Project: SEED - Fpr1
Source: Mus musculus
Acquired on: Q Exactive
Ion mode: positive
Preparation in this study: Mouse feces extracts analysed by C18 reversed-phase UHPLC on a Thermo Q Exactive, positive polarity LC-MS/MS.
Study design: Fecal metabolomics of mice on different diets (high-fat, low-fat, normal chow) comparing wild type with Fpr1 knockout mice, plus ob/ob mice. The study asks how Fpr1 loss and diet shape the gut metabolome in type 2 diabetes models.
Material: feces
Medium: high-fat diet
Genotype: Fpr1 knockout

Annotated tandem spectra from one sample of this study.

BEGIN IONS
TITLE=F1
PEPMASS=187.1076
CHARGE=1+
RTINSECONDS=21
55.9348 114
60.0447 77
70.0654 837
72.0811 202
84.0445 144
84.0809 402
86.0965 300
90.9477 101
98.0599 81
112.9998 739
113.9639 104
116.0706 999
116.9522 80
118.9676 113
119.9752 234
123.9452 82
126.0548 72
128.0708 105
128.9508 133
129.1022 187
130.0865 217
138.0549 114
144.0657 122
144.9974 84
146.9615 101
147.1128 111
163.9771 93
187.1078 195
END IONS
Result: Likely formula C8H14N2O3 ([M+H]+, ion C8H15N2O3+).
Candidates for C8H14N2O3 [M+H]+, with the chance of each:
  Alanyl-proline, CC(N)C(=O)N1CCCC1C(=O)O, p=47%
  not listed, p=53%
Annotated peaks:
  187.1078 C8H15N2O3+ (precursor)
  144.0657 C6H10NO3+ (loss of C2H5N)
  138.0549 C7H8NO2+ (loss of CH7NO)
  130.0865 C6H12NO2+ (loss of C2H3NO)
  129.1022 C6H13N2O+ (loss of C2H2O2)
  128.0708 C6H10NO2+ (loss of C2H5NO)
  126.0548 C6H8NO2+ (loss of C2H7NO)
  116.0706 C5H10NO2+ (loss of C3H5NO)
  98.0599 C5H8NO+ (loss of C3H7NO2)
  86.0965 C5H12N+
  84.0809 C5H10N+
  84.0445 C4H6NO+
  72.0811 C4H10N+
  70.0654 C4H8N+
  60.0447 C2H6NO+

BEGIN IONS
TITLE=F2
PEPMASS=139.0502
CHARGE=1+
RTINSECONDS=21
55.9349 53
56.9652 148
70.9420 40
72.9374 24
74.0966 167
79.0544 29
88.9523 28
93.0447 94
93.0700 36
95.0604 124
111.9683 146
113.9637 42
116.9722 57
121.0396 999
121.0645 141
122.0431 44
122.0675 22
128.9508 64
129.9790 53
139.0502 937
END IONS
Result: Likely formula C6H6N2O2 ([M+H]+, ion C6H7N2O2+).
Candidates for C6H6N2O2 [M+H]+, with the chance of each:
  Urocanic acid, O=C(O)C=Cc1cnc[nH]1, p=37%
  2-aminonicotinic acid, Nc1ncccc1C(=O)O, p=14%
  not listed, p=49%
Annotated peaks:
  139.0502 C6H7N2O2+ (precursor)
  121.0396 C6H5N2O+ (loss of H2O)
  95.0604 C5H7N2+ (loss of CO2)
  93.0447 C5H5N2+ (loss of CH2O2)

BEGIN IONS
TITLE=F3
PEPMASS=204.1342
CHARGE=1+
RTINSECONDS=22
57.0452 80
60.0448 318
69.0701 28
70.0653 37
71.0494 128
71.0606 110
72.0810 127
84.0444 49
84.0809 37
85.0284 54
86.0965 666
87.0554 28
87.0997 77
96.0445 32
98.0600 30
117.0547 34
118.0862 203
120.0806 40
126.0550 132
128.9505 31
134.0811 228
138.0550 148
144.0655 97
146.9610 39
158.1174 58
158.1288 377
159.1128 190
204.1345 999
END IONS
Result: Likely formula C8H17N3O3 ([M+H]+, ion C8H18N3O3+).
Candidates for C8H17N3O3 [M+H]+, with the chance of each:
  CN=C(NC)NCCCC(O)C(=O)O (in silico), p=20%
  not listed, p=80%
Annotated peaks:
  204.1345 C8H18N3O3+ (precursor)
  159.1128 C7H15N2O2+ (loss of CH3NO)
  158.1288 C7H16N3O+ (loss of CH2O2)
  144.0655 C6H10NO3+ (loss of C2H8N2)
  134.0811 C5H12NO3+ (loss of C3H6N2)
  126.0550 C6H8NO2+ (loss of C2H10N2O)
  118.0862 C5H12NO2+ (loss of C3H6N2O)
  117.0547 C5H9O3+ (loss of C3H9N3)
  98.0600 C5H8NO+
  96.0445 C5H6NO+
  87.0554 C3H7N2O+
  86.0965 C5H12N+
  85.0284 C4H5O2+
  84.0809 C5H10N+
  84.0444 C4H6NO+
  72.0810 C4H10N+
  71.0606 C3H7N2+
  71.0494 C4H7O+
  70.0653 C4H8N+
  69.0701 C5H9+
  60.0448 C2H6NO+
  57.0452 C2H5N2+

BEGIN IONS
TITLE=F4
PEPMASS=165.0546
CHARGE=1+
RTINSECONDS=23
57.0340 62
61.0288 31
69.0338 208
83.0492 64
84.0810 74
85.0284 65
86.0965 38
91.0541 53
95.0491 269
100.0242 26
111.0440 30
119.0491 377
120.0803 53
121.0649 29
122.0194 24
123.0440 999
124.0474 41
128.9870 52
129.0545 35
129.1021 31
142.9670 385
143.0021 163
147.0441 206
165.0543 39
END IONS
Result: Ion formula C9H9O3+; adduct and structure open.
Annotated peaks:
  165.0543 C9H9O3+ (precursor)
  147.0441 C9H7O2+ (loss of H2O)
  123.0440 C7H7O2+ (loss of C2H2O)
  119.0491 C8H7O+ (loss of CH2O2)
  95.0491 C6H7O+ (loss of C3H2O2)
  91.0541 C7H7+ (loss of C2H2O3)
  85.0284 C4H5O2+ (loss of C5H4O)
  83.0492 C5H7O+ (loss of C4H2O2)
  69.0338 C4H5O+ (loss of C5H4O2)
  57.0340 C3H5O+

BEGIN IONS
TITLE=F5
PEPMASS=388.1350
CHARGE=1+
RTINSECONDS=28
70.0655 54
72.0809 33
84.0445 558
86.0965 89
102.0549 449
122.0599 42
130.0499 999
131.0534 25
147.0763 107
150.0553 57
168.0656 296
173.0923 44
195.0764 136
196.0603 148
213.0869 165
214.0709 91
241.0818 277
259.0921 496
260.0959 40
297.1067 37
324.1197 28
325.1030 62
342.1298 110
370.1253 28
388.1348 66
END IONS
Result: Ion formula C15H22N3O9+; adduct and structure open.
Annotated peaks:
  388.1348 C15H22N3O9+ (precursor)
  342.1298 C14H20N3O7+ (loss of CH2O2)
  325.1030 C14H17N2O7+ (loss of CH5NO2)
  259.0921 C10H15N2O6+
  241.0818 C10H13N2O5+
  214.0709 C9H12NO5+
  213.0869 C9H13N2O4+
  196.0603 C9H10NO4+
  195.0764 C9H11N2O3+
  173.0923 C7H13N2O3+
  168.0656 C8H10NO3+
  150.0553 C8H8NO2+
  147.0763 C5H11N2O3+
  130.0499 C5H8NO3+
  122.0599 C7H8NO+
  102.0549 C4H8NO2+
  86.0965 C5H12N+
  84.0445 C4H6NO+
  70.0655 C4H8N+

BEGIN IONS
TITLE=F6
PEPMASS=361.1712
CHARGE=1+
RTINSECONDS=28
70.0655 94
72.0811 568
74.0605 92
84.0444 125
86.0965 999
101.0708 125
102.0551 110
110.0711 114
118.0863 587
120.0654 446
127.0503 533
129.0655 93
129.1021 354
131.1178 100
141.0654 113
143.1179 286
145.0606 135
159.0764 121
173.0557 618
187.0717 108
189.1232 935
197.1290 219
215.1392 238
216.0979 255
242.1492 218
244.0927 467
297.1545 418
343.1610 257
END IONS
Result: Likely formula C14H24N4O7 ([M+H]+, ion C14H25N4O7+).
Candidates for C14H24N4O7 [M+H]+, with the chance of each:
  CC(NC(=O)C(CC(=O)O)NC(=O)CN)C(=O)NC(C(=O)O)C(C)C (in silico), p=19%
  not listed, p=81%
Annotated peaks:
  343.1610 C14H23N4O6+ (loss of H2O)
  244.0927 C9H14N3O5+
  242.1492 C11H20N3O3+
  216.0979 C8H14N3O4+
  215.1392 C10H19N2O3+
  197.1290 C10H17N2O2+
  189.1232 C8H17N2O3+
  187.0717 C7H11N2O4+
  173.0557 C6H9N2O4+
  159.0764 C6H11N2O3+
  145.0606 C5H9N2O3+
  143.1179 C7H15N2O+
  141.0654 C6H9N2O2+
  131.1178 C6H15N2O+
  129.1021 C6H13N2O+
  129.0655 C5H9N2O2+
  127.0503 C5H7N2O2+
  120.0654 C4H10NO3+
  118.0863 C5H12NO2+
  110.0711 C5H8N3+
  102.0551 C4H8NO2+
  101.0708 C4H9N2O+
  86.0965 C5H12N+
  84.0444 C4H6NO+
  74.0605 C3H8NO+
  72.0811 C4H10N+
  70.0655 C4H8N+

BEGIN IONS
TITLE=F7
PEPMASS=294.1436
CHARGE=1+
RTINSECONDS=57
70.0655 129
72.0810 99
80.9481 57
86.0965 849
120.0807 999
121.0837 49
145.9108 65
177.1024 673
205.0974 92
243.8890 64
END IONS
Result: Likely formula C14H19N3O4 ([M+H]+, ion C14H20N3O4+).
Candidates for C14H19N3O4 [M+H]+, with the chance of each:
  Gly-Phe-Ala, CC(NC(=O)C(Cc1ccccc1)NC(=O)CN)C(=O)O, p=51%
  not listed, p=49%
Annotated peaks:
  205.0974 C11H13N2O2+ (loss of C3H7NO2)
  177.1024 C10H13N2O+
  120.0807 C8H10N+
  86.0965 C5H12N+
  72.0810 C4H10N+
  70.0655 C4H8N+

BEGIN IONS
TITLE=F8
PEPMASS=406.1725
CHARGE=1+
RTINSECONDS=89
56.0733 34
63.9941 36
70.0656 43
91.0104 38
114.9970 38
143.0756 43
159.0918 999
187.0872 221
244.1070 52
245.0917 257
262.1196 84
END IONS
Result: Likely formula C18H23N5O6 ([M+H]+, ion C18H24N5O6+).
Candidates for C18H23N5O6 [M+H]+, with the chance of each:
  NCC(=O)NC(CO)C(=O)NC(Cc1c[nH]c2ccccc12)C(=O)NCC(=O)O (in silico), p=14%
  NC(CO)C(=O)NCC(=O)NC(Cc1c[nH]c2ccccc12)C(=O)NCC(=O)O (in silico), p=5%
  not listed, p=81%
Annotated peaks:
  262.1196 C13H16N3O3+
  245.0917 C13H13N2O3+
  187.0872 C11H11N2O+
  159.0918 C10H11N2+
  70.0656 C4H8N+

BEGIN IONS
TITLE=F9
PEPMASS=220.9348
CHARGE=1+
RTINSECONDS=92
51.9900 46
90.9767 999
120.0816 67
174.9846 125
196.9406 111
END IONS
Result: Not annotated.

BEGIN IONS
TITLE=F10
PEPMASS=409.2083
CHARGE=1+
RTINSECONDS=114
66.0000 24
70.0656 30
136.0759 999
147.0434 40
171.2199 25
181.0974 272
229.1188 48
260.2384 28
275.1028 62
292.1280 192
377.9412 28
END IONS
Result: Likely formula C19H28N4O6 ([M+H]+, ion C19H29N4O6+).
Candidates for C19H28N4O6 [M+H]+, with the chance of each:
  Tyr-Gln-Val, CC(C)C(NC(=O)C(CCC(N)=O)NC(=O)C(N)Cc1ccc(O)cc1)C(=O)O, p=49%
  not listed, p=51%
Annotated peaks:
  275.1028 C14H15N2O4+
  229.1188 C10H17N2O4+
  181.0974 C9H13N2O2+
  147.0434 C9H7O2+
  136.0759 C8H10NO+

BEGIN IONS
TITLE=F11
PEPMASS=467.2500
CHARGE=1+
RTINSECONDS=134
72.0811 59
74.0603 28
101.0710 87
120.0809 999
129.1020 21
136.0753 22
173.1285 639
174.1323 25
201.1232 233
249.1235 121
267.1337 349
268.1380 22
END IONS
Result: Likely formula C22H34N4O7 ([M+H]+, ion C22H35N4O7+).
Candidates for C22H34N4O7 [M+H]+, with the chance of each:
  CC(C)C(NC(=O)C(N)C(C)O)C(=O)NC(Cc1ccccc1)C(=O)NC(C(=O)O)C(C)O (in silico), p=13%
  not listed, p=87%
Annotated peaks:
  267.1337 C13H19N2O4+
  249.1235 C13H17N2O3+
  201.1232 C9H17N2O3+
  173.1285 C8H17N2O2+
  120.0809 C8H10N+
  101.0710 C4H9N2O+
  72.0811 C4H10N+

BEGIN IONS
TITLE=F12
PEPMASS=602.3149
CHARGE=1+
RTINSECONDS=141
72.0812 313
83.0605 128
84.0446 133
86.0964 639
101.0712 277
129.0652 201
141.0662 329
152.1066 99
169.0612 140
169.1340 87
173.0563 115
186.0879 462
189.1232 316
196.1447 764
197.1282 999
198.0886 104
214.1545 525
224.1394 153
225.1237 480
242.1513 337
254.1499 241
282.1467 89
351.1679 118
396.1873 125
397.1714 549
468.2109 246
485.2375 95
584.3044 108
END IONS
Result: Likely formula C25H43N7O10 ([M+H]+, ion C25H44N7O10+). Likely class: Carboxylic acids and derivatives.
Annotated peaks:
  584.3044 C25H42N7O9+ (loss of H2O)
  397.1714 C17H25N4O7+
  351.1679 C18H25NO6+•
  282.1467 C14H16N7+
  254.1499 C12H20N3O3+
  225.1237 C11H17N2O3+
  224.1394 C11H18N3O2+
  214.1545 C10H20N3O2+
  198.0886 C10H14O4+•
  197.1282 C10H17N2O2+
  196.1447 C10H18N3O+
  189.1232 C8H17N2O3+
  186.0879 C7H12N3O3+
  169.1340 C9H17N2O+
  169.0612 C7H9N2O3+
  152.1066 C9H14NO+
  141.0662 C6H9N2O2+
  129.0652 C5H9N2O2+
  101.0712 C4H9N2O+
  86.0964 C5H12N+
  84.0446 C4H6NO+
  83.0605 C4H7N2+
  72.0812 C4H10N+

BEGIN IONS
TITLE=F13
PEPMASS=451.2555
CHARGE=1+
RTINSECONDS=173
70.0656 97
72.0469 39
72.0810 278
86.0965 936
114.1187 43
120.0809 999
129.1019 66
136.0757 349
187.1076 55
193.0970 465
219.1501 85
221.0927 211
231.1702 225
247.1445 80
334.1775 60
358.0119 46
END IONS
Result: Likely formula C22H34N4O6 ([M+H]+, ion C22H35N4O6+).
Annotated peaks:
  247.1445 C14H19N2O2+
  231.1702 C11H23N2O3+
  221.0927 C11H13N2O3+
  219.1501 C13H19N2O+
  193.0970 C10H13N2O2+
  187.1076 C8H15N2O3+
  136.0757 C8H10NO+
  129.1019 C6H13N2O+
  120.0809 C8H10N+
  86.0965 C5H12N+
  72.0810 C4H10N+
  70.0656 C4H8N+

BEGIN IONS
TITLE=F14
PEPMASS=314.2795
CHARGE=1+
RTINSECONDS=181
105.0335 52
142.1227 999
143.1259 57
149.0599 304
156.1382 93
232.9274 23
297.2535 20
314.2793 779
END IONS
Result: Best formula C17H35N3O2 as [M+H]+; not identified further.
Annotated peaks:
  314.2793 C17H36N3O2+ (precursor)
  156.1382 C9H18NO+
  149.0599 C9H9O2+
  142.1227 C8H16NO+
  105.0335 C7H5O+

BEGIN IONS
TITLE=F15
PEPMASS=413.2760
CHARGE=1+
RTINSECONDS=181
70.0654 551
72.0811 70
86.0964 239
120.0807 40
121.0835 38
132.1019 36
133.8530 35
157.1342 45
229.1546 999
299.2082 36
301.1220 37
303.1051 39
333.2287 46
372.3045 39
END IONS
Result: Likely formula C20H36N4O5 ([M+H]+, ion C20H37N4O5+).
Annotated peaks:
  333.2287 C18H29N4O2+ (loss of C2H8O3)
  229.1546 C11H21N2O3+
  157.1342 C8H17N2O+
  120.0807 C8H10N+
  86.0964 C5H12N+
  72.0811 C4H10N+
  70.0654 C4H8N+

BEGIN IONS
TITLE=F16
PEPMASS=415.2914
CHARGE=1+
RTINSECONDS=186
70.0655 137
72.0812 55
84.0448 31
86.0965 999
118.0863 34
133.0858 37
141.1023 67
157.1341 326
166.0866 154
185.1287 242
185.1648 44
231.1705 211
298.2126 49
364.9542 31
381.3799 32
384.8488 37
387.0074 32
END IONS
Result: Likely formula C20H38N4O5 ([M+H]+, ion C20H39N4O5+).
Annotated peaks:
  298.2126 C15H28N3O3+
  231.1705 C11H23N2O3+
  185.1648 C10H21N2O+
  185.1287 C9H17N2O2+
  166.0866 C9H12NO2+
  157.1341 C8H17N2O+
  141.1023 C7H13N2O+
  86.0965 C5H12N+
  72.0812 C4H10N+
  70.0655 C4H8N+

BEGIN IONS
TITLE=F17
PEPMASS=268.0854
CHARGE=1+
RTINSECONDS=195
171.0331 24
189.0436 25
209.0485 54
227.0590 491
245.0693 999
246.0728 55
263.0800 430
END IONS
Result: Unknown.

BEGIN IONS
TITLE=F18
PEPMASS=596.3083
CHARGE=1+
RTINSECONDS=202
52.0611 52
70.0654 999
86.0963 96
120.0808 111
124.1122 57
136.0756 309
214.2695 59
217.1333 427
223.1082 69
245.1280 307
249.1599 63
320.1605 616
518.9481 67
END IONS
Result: Likely formula C31H41N5O7 ([M+H]+, ion C31H42N5O7+). Likely class: Polypeptides.
Candidates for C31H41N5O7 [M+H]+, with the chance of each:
  CCC(C)C(NC(=O)C(N)Cc1ccc(O)cc1)C(=O)N1CCCC1C(=O)NC(Cc1ccccc1)C(=O)NCC(=O)O (in silico), p=16%
  CC(C)CC(NC(=O)C(N)Cc1ccc(O)cc1)C(=O)N1CCCC1C(=O)NC(Cc1ccccc1)C(=O)NCC(=O)O (in silico), p=3%
  not listed, p=81%
Annotated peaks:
  320.1605 C16H22N3O4+
  249.1599 C14H21N2O2+
  245.1280 C14H17N2O2+
  223.1082 C11H15N2O3+
  217.1333 C13H17N2O+
  136.0756 C8H10NO+
  124.1122 C8H14N+
  120.0808 C8H10N+
  86.0963 C5H12N+
  70.0654 C4H8N+

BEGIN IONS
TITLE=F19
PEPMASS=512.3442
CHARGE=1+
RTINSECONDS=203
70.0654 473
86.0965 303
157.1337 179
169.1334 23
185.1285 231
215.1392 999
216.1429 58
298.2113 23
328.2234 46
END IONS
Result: Likely formula C25H45N5O6 ([M+H]+, ion C25H46N5O6+).
Annotated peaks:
  328.2234 C16H30N3O4+
  215.1392 C10H19N2O3+
  185.1285 C9H17N2O2+
  157.1337 C8H17N2O+
  86.0965 C5H12N+
  70.0654 C4H8N+

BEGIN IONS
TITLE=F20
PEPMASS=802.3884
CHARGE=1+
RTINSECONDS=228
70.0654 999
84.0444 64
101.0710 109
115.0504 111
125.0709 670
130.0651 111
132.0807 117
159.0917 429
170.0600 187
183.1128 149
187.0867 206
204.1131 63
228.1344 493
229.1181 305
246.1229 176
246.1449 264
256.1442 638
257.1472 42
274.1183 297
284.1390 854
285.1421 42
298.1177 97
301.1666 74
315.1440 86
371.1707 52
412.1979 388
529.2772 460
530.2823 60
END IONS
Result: Likely formula C40H51N9O9 ([M+H]+, ion C40H52N9O9+). Likely class: Carboxylic acids and derivatives.
Annotated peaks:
  529.2772 C26H37N6O6+
  315.1440 C15H23O7+
  301.1666 C16H21N4O2+
  298.1177 C16H16N3O3+
  284.1390 C16H18N3O2+
  274.1183 C14H16N3O3+
  256.1442 C15H18N3O+
  246.1449 C10H20N3O4+
  246.1229 C13H16N3O2+
  229.1181 C10H17N2O4+
  228.1344 C10H18N3O3+
  204.1131 C11H14N3O+
  187.0867 C11H11N2O+
  183.1128 C9H15N2O2+
  170.0600 C11H8NO+
  159.0917 C10H11N2+
  132.0807 C9H10N+
  130.0651 C9H8N+
  125.0709 C6H9N2O+
  115.0504 C4H7N2O2+
  101.0710 C4H9N2O+
  84.0444 C4H6NO+
  70.0654 C4H8N+
